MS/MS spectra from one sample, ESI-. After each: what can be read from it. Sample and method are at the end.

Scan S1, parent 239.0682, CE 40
96.9600:108 123.0324:49 151.0764:107[C9H11O2- loss of CN2O3] 167.9183:49 178.0511:46[C9H8NO3- loss of CH3NO2] 179.0713:102 193.0745:41 194.0459:78[C9H8NO4- loss of CH3NO] 207.0411:999[C9H7N2O4- loss of CH4O] 209.0694:84 224.0439:47 239.0674:920[C10H11N2O5- (precursor)]
Best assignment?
The ion is C10H11N2O5-. Class: Phenols.

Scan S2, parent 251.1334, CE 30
96.9600:999[HO4S-] 251.1325:955[C11H23O4S- (precursor)]
Identity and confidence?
Likely formula C11H24O4S ([M-H]-, ion C11H23O4S-). Class: Organic sulfuric acids and derivatives.
Chance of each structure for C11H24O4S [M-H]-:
  undecyl hydrogen sulfate, CCCCCCCCCCCOS(=O)(=O)O, p=7%
  8-methyldecyl hydrogen sulfate, CCC(C)CCCCCCCOS(=O)(=O)O, p=4%
  2-methyldecyl hydrogen sulfate, CCCCCCCCC(C)COS(=O)(=O)O, p=3%
  something else, p=86%

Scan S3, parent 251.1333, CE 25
96.9600:312[HO4S-] 121.0294:24 136.8945:31 164.9126:15 251.1324:999[C11H23O4S- (precursor)]
Which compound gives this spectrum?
Likely formula C11H24O4S ([M-H]-, ion C11H23O4S-). Class: Organic sulfuric acids and derivatives.
Chance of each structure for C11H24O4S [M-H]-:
  undecyl hydrogen sulfate, CCCCCCCCCCCOS(=O)(=O)O, p=7%
  8-methyldecyl hydrogen sulfate, CCC(C)CCCCCCCOS(=O)(=O)O, p=4%
  2-methyldecyl hydrogen sulfate, CCCCCCCCC(C)COS(=O)(=O)O, p=3%
  something else, p=86%

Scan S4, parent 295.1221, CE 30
96.9594:401[HO4S-] 215.0709:58 215.1648:647[C12H23O3- loss of SO3] 216.1682:64 295.1218:999[C12H23O6S- (precursor)]
Which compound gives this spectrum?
Likely formula C12H24O6S ([M-H]-, ion C12H23O6S-).

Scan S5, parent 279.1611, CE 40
96.9600:59 164.0842:54 205.1599:135[C14H21O- loss of C2H2O3] 208.0743:56 233.1548:999[C15H21O2- loss of CH2O2] 235.1705:174[C15H23O2- loss of CO2] 279.1604:445[C16H23O4- (precursor)]
Identity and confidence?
The ion is C16H23O4-.

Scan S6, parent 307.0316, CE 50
79.9566:478 80.9644:198[HO3S-] 96.9593:148[HO4S-] 126.9043:85 165.0738:105[C10H13S-] 179.0707:320[C10H11O3-] 195.0480:999[C10H11O2S-] 196.0514:81 209.0636:385[C11H13O2S- loss of H2O4S] 212.0507:899[C10H12O3S-•] 213.0541:71 225.0804:310 253.0755:84 277.0754:69
Best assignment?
Likely formula C11H16O6S2 ([M-H]-, ion C11H15O6S2-). Class: Organic sulfuric acids and derivatives.

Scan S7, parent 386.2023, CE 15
128.0352:576[C5H6NO3-] 162.0229:999[C5H8NO3S-] 179.1804:41[C13H23-] 182.8982:53 257.1584:248[C14H25O2S-] 386.2010:592[C19H32NO5S- (precursor)]
Which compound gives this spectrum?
The ion is C19H32NO5S-. Class: Carboxylic acids and derivatives.

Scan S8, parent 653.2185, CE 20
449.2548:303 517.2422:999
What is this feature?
No annotation.

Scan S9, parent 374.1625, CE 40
102.9567:85 126.8809:44 298.1087:562[C17H16NO4- loss of C3H8O2] 316.1192:442[C17H18NO5- loss of C3H6O] 338.1397:75[C20H20NO4- loss of 2 H2O] 356.1507:32[C20H22NO5- loss of H2O] 374.1611:999[C20H24NO6- (precursor)]
Which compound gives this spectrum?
Formula only (level 4): C20H25NO6, [M-H]-.

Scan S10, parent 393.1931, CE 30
127.0398:52[C6H7O3-] 195.0661:380[C10H11O4-] 196.0740:969[C10H12O4-•] 221.1547:264[C14H21O2-] 247.1340:331[C15H19O3-] 265.1447:999[C15H21O4-] 276.1368:72 393.1934:63[C21H29O7- (precursor)]
What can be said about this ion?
Likely formula C21H30O7 ([M-H]-, ion C21H29O7-).

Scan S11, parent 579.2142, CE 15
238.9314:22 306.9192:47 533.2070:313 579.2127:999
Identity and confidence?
No annotation.

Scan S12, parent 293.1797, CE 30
57.9751:40 79.9568:12 96.9596:179[HO4S-] 156.8945:9 293.1790:999[C14H29O4S- (precursor)]
Identity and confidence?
Likely formula C14H30O4S ([M-H]-, ion C14H29O4S-). Class: Organic sulfuric acids and derivatives.
Chance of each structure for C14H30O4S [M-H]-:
  sodium-tetradecyl-sulfate, CCCCC(CC)CCC(CC(C)C)OS(=O)(=O)O, p=21%
  Myristyl sulfate, CCCCCCCCCCCCCCOS(=O)(=O)O, p=5%
  tetradecan-3-yl hydrogen sulfate, CCCCCCCCCCCC(CC)OS(=O)(=O)O, p=3%
  something else, p=71%

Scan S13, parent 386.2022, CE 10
112.9855:11 128.0352:162[C5H6NO3-] 162.0229:248[C5H8NO3S-] 182.8990:16 249.9056:11 250.8870:24 257.1581:51[C14H25O2S-] 259.9341:13 317.8936:14 318.8737:29 386.2011:999[C19H32NO5S- (precursor)]
Best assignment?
The ion is C19H32NO5S-. Class: Carboxylic acids and derivatives.

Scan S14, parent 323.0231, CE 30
79.9565:127 80.9644:209[HO3S-] 102.9327:58 135.0080:271 146.9605:93 174.9555:86 193.0898:127 214.9650:129 228.0423:727[C13H8O4-•] 229.0456:78 243.0658:999[C14H11O4- loss of SO3] 243.1024:77 244.0693:117 323.0227:251[C14H11O7S- (precursor)]
Identity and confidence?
Likely formula C14H12O7S ([M-H]-, ion C14H11O7S-).

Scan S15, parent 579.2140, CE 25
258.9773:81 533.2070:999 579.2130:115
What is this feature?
Unknown.

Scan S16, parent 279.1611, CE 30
90.9858:13 96.9599:26 120.9618:12 146.9611:13 148.9567:20 164.0842:10 174.9560:12 205.1598:14[C14H21O- loss of C2H2O3] 208.0741:15 233.1547:226[C15H21O2- loss of CH2O2] 235.1704:125[C15H23O2- loss of CO2] 279.1603:999[C16H23O4- (precursor)]
Best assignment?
The ion is C16H23O4-.

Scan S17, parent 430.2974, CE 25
74.0243:78[C2H4NO2-] 164.9268:6 174.9556:8 294.8853:9 430.2962:999[C26H40NO4- (precursor)]
Best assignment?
Likely formula C26H41NO4 ([M-H]-, ion C26H40NO4-).
Chance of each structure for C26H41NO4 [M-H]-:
  CC(CCC(=O)NCC(=O)O)C1CCC2C3CC=C4CC(O)CCC4(C)C3CCC12C, p=30%
  CC(CCC(=O)NCC(=O)O)C1CCC2C3CCC4CC(=O)CCC4(C)C3CCC12C (in silico), p=7%
  something else, p=63%

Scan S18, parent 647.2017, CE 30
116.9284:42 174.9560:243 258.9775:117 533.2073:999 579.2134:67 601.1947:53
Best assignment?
Unassigned.

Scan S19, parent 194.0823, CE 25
93.0344:8[C6H5O-] 150.0561:13[C8H8NO2- loss of C2H4O] 179.0588:28[C9H9NO3-•] 194.0821:999[C10H12NO3- (precursor)]
Best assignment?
Likely formula C10H13NO3 ([M-H]-, ion C10H12NO3-).

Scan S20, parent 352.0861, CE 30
272.1287:999[C16H18NO3- loss of SO3] 273.1321:142 352.0856:64[C16H18NO6S- (precursor)]
What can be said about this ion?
Likely formula C16H19NO6S ([M-H]-, ion C16H18NO6S-).

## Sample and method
Source given for the study: Homo sapiens
Dataset: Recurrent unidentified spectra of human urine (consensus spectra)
